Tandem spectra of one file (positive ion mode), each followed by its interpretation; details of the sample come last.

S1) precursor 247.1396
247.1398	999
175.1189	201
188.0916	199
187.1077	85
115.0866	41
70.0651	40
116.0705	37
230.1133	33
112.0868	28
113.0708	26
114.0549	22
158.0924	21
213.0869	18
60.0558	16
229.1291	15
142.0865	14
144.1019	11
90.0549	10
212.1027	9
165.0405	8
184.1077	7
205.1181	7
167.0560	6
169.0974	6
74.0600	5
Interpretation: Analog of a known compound (CCC(=O)NC(CCCN=C(N)N)C(=O)O); mass difference +15.9949, +O. So [M+H]+ of C9H18N4O4. Likely change: an extra oxygen (hydroxylated or oxidized form). The formula is firmer than the structure. Eluted at 2.7 min.
Fragment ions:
247.1398 precursor
230.1133 C9H16N3O4+
229.1291 C9H17N4O3+
212.1027 C9H14N3O3+
205.1181 C8H17N2O4+
188.0916 C8H14NO4+
187.1077 C8H15N2O3+
184.1077 C8H14N3O2+
175.1189 C6H15N4O2+
169.0974 C8H13N2O2+
158.0924 C6H12N3O2+
144.1019 C7H14NO2+
142.0865 C7H12NO2+
116.0705 C5H10NO2+
115.0866 C5H11N2O+
113.0708 C5H9N2O+
112.0868 C5H10N3+
90.0549 C3H8NO2+
74.0600 C3H8NO+
70.0651 C4H8N+

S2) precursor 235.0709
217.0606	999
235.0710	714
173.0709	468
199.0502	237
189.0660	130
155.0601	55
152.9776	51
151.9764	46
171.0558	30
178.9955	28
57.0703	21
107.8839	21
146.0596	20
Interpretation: Ion C11H11N2O4+, likely [M+H]+ of C11H10N2O4; structure open. Eluted at 2.7 min.
Fragment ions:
235.0710 precursor
217.0606 C11H9N2O3+
199.0502 C11H7N2O2+
189.0660 C10H9N2O2+
173.0709 C10H9N2O+
155.0601 C10H7N2+

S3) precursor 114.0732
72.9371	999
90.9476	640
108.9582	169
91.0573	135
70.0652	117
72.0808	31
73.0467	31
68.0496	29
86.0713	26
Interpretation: No confident match or formula. Eluted at 2.7 min.

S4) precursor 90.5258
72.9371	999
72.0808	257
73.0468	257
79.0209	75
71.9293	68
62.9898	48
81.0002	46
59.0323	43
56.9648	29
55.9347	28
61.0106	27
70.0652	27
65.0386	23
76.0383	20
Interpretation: Unknown. Eluted at 2.8 min.

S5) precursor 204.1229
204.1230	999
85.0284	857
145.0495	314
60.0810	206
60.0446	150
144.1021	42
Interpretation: Composition C9H18NO4+; not identified further. Likely class: Carboxylic acids and derivatives. Eluted at 2.8 min.
Fragment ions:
204.1230 precursor
145.0495 C6H9O4+
144.1021 C7H14NO2+
85.0284 C4H5O2+
60.0810 C3H10N+
60.0446 C2H6NO+

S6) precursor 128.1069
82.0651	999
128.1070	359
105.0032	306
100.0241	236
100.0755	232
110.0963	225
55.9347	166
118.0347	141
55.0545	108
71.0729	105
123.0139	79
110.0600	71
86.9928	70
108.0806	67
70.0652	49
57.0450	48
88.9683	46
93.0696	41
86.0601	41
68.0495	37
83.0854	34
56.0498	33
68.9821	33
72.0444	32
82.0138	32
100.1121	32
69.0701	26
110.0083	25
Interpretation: Composition C7H14NO+; not identified further. Eluted at 2.9 min.
Fragment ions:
128.1070 precursor
110.0963 C7H12N+
100.0755 C5H10NO+
93.0696 C7H9+
86.0601 C4H8NO+
82.0651 C5H8N+
70.0652 C4H8N+
55.0545 C4H7+
Possible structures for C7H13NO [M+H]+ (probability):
3-imino-5-methylhexan-2-one, CC(=O)C(=N)CC(C)C: 0.11
1-(pyrrolidin-1-yl)propan-2-one, CC(=O)CN1CCCC1: 0.03
not listed: 0.86

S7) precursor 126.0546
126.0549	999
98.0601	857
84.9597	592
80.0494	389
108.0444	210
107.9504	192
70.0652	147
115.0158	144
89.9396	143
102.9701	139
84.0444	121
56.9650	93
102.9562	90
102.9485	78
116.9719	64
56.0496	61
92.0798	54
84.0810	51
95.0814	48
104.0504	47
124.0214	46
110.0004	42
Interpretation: Composition C6H8NO2+; not identified further. Eluted at 2.9 min.
Fragment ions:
126.0549 precursor
108.0444 C6H6NO+
98.0601 C5H8NO+
84.0444 C4H6NO+
80.0494 C5H6N+
70.0652 C4H8N+
56.0496 C3H6N+

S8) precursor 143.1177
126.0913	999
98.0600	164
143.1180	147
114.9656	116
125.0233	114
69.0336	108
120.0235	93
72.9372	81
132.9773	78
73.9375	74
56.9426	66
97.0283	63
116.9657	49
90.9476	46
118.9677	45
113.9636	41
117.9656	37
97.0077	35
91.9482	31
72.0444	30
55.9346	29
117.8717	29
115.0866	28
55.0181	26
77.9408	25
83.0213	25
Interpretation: Composition C7H15N2O+; not identified further. Eluted at 2.9 min.
Fragment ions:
143.1180 precursor
126.0913 C7H12NO+
98.0600 C5H8NO+
69.0336 C4H5O+
Possible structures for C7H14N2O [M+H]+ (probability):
N-(3-aminopropyl)-2-methylprop-2-enamide, C=C(C)C(=O)NCCCN: 0.08
N-(3-aminopropyl)cyclopropanecarboxamide, NCCCNC(=O)C1CC1: 0.06
not listed: 0.86

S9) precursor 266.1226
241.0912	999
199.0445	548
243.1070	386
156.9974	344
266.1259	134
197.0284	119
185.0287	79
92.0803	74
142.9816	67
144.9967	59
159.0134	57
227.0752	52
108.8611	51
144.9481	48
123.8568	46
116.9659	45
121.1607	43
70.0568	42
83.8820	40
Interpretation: No confident match or formula. Eluted at 3.0 min.

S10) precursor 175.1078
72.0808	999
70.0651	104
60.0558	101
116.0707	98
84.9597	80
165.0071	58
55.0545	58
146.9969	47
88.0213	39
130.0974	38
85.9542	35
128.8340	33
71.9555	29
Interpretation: Ion C7H15N2O3+, likely [M+H]+ of C7H14N2O3; structure open. Likely class: Carboxylic acids and derivatives. Eluted at 3.0 min.
Fragment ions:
116.0707 C5H10NO2+
72.0808 C4H10N+
70.0651 C4H8N+
55.0545 C4H7+
Possible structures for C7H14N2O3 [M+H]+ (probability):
val-gly, CC(C)C(N)C(=O)NCC(=O)O: 0.27
Gly-Val, CC(C)C(NC(=O)CN)C(=O)O: 0.14
not listed: 0.59

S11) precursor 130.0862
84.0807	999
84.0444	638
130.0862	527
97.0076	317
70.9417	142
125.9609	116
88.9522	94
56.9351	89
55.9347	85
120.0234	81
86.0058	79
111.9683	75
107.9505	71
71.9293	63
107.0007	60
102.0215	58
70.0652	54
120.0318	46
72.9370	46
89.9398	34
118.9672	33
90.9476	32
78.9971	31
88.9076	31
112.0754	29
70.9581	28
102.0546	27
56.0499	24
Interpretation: Composition C6H12NO2+; not identified further. Likely class: Carboxylic acids and derivatives. Eluted at 3.0 min.
Fragment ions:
130.0862 precursor
84.0807 C5H10N+
84.0444 C4H6NO+
70.0652 C4H8N+

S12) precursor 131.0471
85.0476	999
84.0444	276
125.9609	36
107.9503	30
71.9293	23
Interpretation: Not annotated. Eluted at 3.1 min.

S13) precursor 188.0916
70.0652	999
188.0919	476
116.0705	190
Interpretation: Ion C8H14NO4+, likely [M+H]+ of C8H13NO4; structure open. Likely class: Carboxylic acids and derivatives. Eluted at 3.2 min.
Fragment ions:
188.0919 precursor
116.0705 C5H10NO2+
70.0652 C4H8N+

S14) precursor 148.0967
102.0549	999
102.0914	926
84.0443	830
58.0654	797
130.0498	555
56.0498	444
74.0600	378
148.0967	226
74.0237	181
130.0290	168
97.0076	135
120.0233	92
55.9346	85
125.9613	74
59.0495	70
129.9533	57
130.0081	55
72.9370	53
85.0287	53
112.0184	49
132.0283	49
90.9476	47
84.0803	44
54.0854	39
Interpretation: Composition C6H14NO3+; not identified further. Eluted at 3.3 min.
Fragment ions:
148.0967 precursor
102.0914 C5H12NO+
102.0549 C4H8NO2+
85.0287 C4H5O2+
84.0803 C5H10N+
84.0443 C4H6NO+
74.0600 C3H8NO+
74.0237 C2H4NO2+
59.0495 C3H7O+
58.0654 C3H8N+
56.0498 C3H6N+

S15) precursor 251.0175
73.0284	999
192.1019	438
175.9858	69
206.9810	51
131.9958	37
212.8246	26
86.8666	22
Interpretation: Unassigned. Eluted at 3.3 min.

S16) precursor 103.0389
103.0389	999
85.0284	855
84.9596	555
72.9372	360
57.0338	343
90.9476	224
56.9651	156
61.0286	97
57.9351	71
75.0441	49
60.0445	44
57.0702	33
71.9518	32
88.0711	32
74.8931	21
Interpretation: Ion C4H7O3+, likely [M+H]+ of C4H6O3; structure open. Eluted at 3.3 min.
Fragment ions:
103.0389 precursor
85.0284 C4H5O2+
75.0441 C3H7O2+
61.0286 C2H5O2+
57.0338 C3H5O+
Possible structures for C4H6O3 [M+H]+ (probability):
Acetoacetic acid, CC(=O)CC(=O)O: 0.09
O=C1CC(O)CO1: 0.06
3,4-dihydroxybut-3-en-2-one, CC(=O)C(O)=CO: 0.05
not listed: 0.80

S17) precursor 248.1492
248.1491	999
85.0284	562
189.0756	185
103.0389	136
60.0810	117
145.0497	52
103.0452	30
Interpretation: acylcarnitine; CAR 4:0;O; C11H21NO5; [M+H]+. Eluted at 3.6 min.
Fragment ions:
248.1491 precursor
189.0756 C8H13O5+
145.0497 C6H9O4+
103.0389 C4H7O3+
85.0284 C4H5O2+
60.0810 C3H10N+

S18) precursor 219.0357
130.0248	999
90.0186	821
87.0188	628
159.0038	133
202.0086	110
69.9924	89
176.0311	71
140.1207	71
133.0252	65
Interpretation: Ion C5H7N4O6+, likely [M+H]+ of C5H6N4O6; structure open. Likely class: Carboxylic acids and derivatives. Eluted at 3.7 min.
Fragment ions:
202.0086 C5H4N3O6+
176.0311 C4H6N3O5+
159.0038 C4H3N2O5+
133.0252 C3H5N2O4+
130.0248 C3H4N3O3+
90.0186 C2H4NO3+
87.0188 C2H3N2O2+
69.9924 C2NO2+
Possible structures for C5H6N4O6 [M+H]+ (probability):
NC(=O)NC(=O)NC(=O)NC(=O)C(=O)O (in silico): 0.14
not listed: 0.86

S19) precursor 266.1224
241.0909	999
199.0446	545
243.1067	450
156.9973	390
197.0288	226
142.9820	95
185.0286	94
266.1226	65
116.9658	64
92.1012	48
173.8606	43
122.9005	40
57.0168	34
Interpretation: Unknown. Eluted at 3.8 min.

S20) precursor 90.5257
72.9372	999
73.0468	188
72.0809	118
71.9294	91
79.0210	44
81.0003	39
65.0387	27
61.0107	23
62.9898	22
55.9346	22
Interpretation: Unassigned. Eluted at 3.9 min.

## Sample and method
Source: Homo sapiens
Preparation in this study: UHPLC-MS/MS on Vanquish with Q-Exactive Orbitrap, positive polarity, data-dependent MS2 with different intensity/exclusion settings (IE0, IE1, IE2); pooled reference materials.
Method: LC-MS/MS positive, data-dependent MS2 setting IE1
Material: serum
Data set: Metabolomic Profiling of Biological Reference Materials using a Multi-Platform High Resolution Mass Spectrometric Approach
